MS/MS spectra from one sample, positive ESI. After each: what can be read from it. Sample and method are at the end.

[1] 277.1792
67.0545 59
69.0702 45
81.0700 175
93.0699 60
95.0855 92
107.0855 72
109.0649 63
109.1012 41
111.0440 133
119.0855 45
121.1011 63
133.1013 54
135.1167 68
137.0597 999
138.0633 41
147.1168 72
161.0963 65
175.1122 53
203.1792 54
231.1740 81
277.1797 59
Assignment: The ion is C17H25O3+. Confidence 1.00. Elutes at 365 s.
Assigned peaks: 277.1797: C17H25O3+ precursor; 231.1740: C16H23O+ (loss of CH2O2); 203.1792: C15H23+ (loss of C2H2O3); 175.1122: C12H15O+ (loss of C5H10O2); 161.0963: C11H13O+ (loss of C6H12O2); 147.1168: C11H15+ (loss of C6H10O3); 137.0597: C8H9O2+ (loss of C9H16O); 135.1167: C10H15+ (loss of C7H10O3); 133.1013: C10H13+ (loss of C7H12O3); 121.1011: C9H13+ (loss of C8H12O3); 119.0855: C9H11+ (loss of C8H14O3); 111.0440: C6H7O2+ (loss of C11H18O); 109.1012: C8H13+ (loss of C9H12O3); 109.0649: C7H9O+ (loss of C10H16O2); 107.0855: C8H11+ (loss of C9H14O3); 95.0855: C7H11+ (loss of C10H14O3); 93.0699: C7H9+ (loss of C10H16O3); 81.0700: C6H9+ (loss of C11H16O3); 69.0702: C5H9+; 67.0545: C5H7+

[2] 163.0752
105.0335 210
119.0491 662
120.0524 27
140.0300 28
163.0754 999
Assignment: The ion is C10H11O2+. Confidence 1.00. Elutes at 363 s.
Assigned peaks: 163.0754: C10H11O2+ precursor; 119.0491: C8H7O+ (loss of C2H4O); 105.0335: C7H5O+ (loss of C3H6O)

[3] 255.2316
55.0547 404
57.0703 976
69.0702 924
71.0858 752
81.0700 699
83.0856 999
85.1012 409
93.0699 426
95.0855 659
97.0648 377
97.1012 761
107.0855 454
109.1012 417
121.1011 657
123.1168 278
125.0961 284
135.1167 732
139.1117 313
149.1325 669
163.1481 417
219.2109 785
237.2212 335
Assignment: The ion is C16H31O2+. Confidence 1.00. Elutes at 364 s.
Assigned peaks: 237.2212: C16H29O+ (loss of H2O); 219.2109: C16H27+ (loss of 2 H2O); 139.1117: C9H15O+ (loss of C7H16O); 135.1167: C10H15+ (loss of C6H16O2); 125.0961: C8H13O+ (loss of C8H18O); 123.1168: C9H15+ (loss of C7H16O2); 121.1011: C9H13+ (loss of C7H18O2); 109.1012: C8H13+ (loss of C8H18O2); 107.0855: C8H11+ (loss of C8H20O2); 97.1012: C7H13+ (loss of C9H18O2); 97.0648: C6H9O+ (loss of C10H22O); 95.0855: C7H11+ (loss of C9H20O2); 93.0699: C7H9+ (loss of C9H22O2); 85.1012: C6H13+ (loss of C10H18O2); 83.0856: C6H11+ (loss of C10H20O2); 81.0700: C6H9+ (loss of C10H22O2); 71.0858: C5H11+ (loss of C11H20O2); 69.0702: C5H9+ (loss of C11H22O2); 57.0703: C4H9+ (loss of C12H22O2); 55.0547: C4H7+

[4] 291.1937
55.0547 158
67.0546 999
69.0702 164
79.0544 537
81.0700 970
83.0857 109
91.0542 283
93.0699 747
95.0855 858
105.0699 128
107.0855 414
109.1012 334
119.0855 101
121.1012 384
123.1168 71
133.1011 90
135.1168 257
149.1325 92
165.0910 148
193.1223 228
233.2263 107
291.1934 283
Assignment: The ion is C18H27O3+. Confidence 0.99. Elutes at 369 s.
Assigned peaks: 291.1934: C18H27O3+ precursor; 193.1223: C12H17O2+ (loss of C6H10O); 165.0910: C10H13O2+ (loss of C8H14O); 149.1325: C11H17+ (loss of C7H10O3); 135.1168: C10H15+ (loss of C8H12O3); 133.1011: C10H13+ (loss of C8H14O3); 123.1168: C9H15+ (loss of C9H12O3); 121.1012: C9H13+ (loss of C9H14O3); 119.0855: C9H11+ (loss of C9H16O3); 109.1012: C8H13+ (loss of C10H14O3); 107.0855: C8H11+ (loss of C10H16O3); 105.0699: C8H9+ (loss of C10H18O3); 95.0855: C7H11+ (loss of C11H16O3); 93.0699: C7H9+ (loss of C11H18O3); 91.0542: C7H7+; 83.0857: C6H11+; 81.0700: C6H9+; 79.0544: C6H7+; 69.0702: C5H9+; 67.0546: C5H7+; 55.0547: C4H7+

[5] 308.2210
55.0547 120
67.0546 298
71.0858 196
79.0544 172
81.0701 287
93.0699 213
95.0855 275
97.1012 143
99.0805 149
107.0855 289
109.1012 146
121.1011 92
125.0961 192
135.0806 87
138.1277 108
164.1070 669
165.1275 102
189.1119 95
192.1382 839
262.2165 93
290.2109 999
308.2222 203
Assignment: The ion is C18H30NO3+. Confidence 0.99. Elutes at 363 s.
Assigned peaks: 308.2222: C18H30NO3+ precursor; 290.2109: C18H28NO2+ (loss of H2O); 262.2165: C17H28NO+ (loss of CH2O2); 192.1382: C12H18NO+ (loss of C6H12O2); 165.1275: C11H17O+ (loss of C7H13NO2); 164.1070: C10H14NO+ (loss of C8H16O2); 138.1277: C9H16N+ (loss of C9H14O3); 135.0806: C9H11O+ (loss of C9H19NO2); 125.0961: C8H13O+ (loss of C10H17NO2); 121.1011: C9H13+ (loss of C9H17NO3); 109.1012: C8H13+ (loss of C10H17NO3); 107.0855: C8H11+; 99.0805: C6H11O+; 97.1012: C7H13+; 95.0855: C7H11+; 93.0699: C7H9+; 81.0701: C6H9+; 79.0544: C6H7+; 71.0858: C5H11+; 67.0546: C5H7+; 55.0547: C4H7+

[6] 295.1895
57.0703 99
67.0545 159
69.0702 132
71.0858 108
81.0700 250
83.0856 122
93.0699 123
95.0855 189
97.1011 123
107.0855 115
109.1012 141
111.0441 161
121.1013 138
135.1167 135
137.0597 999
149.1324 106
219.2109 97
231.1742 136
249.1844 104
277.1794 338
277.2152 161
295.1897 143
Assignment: The ion is C17H27O4+. Confidence 0.99. Elutes at 366 s.
Assigned peaks: 295.1897: C17H27O4+ precursor; 277.1794: C17H25O3+ (loss of H2O); 249.1844: C16H25O2+ (loss of CH2O2); 231.1742: C16H23O+ (loss of CH2O2 + H2O); 149.1324: C11H17+ (loss of C6H10O4); 137.0597: C8H9O2+ (loss of C9H18O2); 135.1167: C10H15+ (loss of C7H12O4); 121.1013: C9H13+ (loss of C8H14O4); 111.0441: C6H7O2+ (loss of C11H20O2); 109.1012: C8H13+ (loss of C9H14O4); 107.0855: C8H11+ (loss of C9H16O4); 97.1011: C7H13+ (loss of C10H14O4); 95.0855: C7H11+; 93.0699: C7H9+; 83.0856: C6H11+; 81.0700: C6H9+; 71.0858: C5H11+; 69.0702: C5H9+; 67.0545: C5H7+; 57.0703: C4H9+

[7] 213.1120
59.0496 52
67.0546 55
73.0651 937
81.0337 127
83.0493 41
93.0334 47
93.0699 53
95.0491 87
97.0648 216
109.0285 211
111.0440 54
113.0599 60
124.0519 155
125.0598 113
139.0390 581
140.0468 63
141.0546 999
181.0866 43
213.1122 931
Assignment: The ion is C11H17O4+. Confidence 0.99. Elutes at 358 s.
Assigned peaks: 213.1122: C11H17O4+ precursor; 181.0866: C10H13O3+ (loss of CH4O); 141.0546: C7H9O3+ (loss of C4H8O); 139.0390: C7H7O3+ (loss of C4H10O); 125.0598: C7H9O2+ (loss of C4H8O2); 124.0519: C7H8O2+•; 113.0599: C6H9O2+ (loss of C5H8O2); 111.0440: C6H7O2+ (loss of C5H10O2); 109.0285: C6H5O2+ (loss of C5H12O2); 97.0648: C6H9O+ (loss of C5H8O3); 95.0491: C6H7O+ (loss of C5H10O3); 93.0699: C7H9+ (loss of C4H8O4); 93.0334: C6H5O+ (loss of C5H12O3); 83.0493: C5H7O+ (loss of C6H10O3); 81.0337: C5H5O+ (loss of C6H12O3); 73.0651: C4H9O+ (loss of C7H8O3); 67.0546: C5H7+ (loss of C6H10O4); 59.0496: C3H7O+ (loss of C8H10O3)

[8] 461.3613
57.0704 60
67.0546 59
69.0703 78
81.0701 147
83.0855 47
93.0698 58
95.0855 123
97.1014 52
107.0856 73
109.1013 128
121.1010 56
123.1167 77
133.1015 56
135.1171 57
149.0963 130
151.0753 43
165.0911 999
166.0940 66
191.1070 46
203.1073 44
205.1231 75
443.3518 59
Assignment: The ion is C29H49O4+. Confidence 1.00. Elutes at 357 s.
Assigned peaks: 443.3518: C29H47O3+ (loss of H2O); 205.1231: C13H17O2+; 203.1073: C13H15O2+; 191.1070: C12H15O2+; 165.0911: C10H13O2+; 151.0753: C9H11O2+; 149.0963: C10H13O+; 135.1171: C10H15+; 133.1015: C10H13+; 123.1167: C9H15+; 121.1010: C9H13+; 109.1013: C8H13+; 107.0856: C8H11+; 97.1014: C7H13+; 95.0855: C7H11+; 93.0698: C7H9+; 83.0855: C6H11+; 81.0701: C6H9+; 69.0703: C5H9+; 67.0546: C5H7+; 57.0704: C4H9+

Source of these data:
Organism: Homo sapiens
Acquired on: Q Exactive
Preparation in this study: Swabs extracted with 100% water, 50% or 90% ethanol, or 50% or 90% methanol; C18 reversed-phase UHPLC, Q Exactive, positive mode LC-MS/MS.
Dose: 20 mg feces
Method: C18 RP-UHPLC Q Exactive positive
Material: feces
Data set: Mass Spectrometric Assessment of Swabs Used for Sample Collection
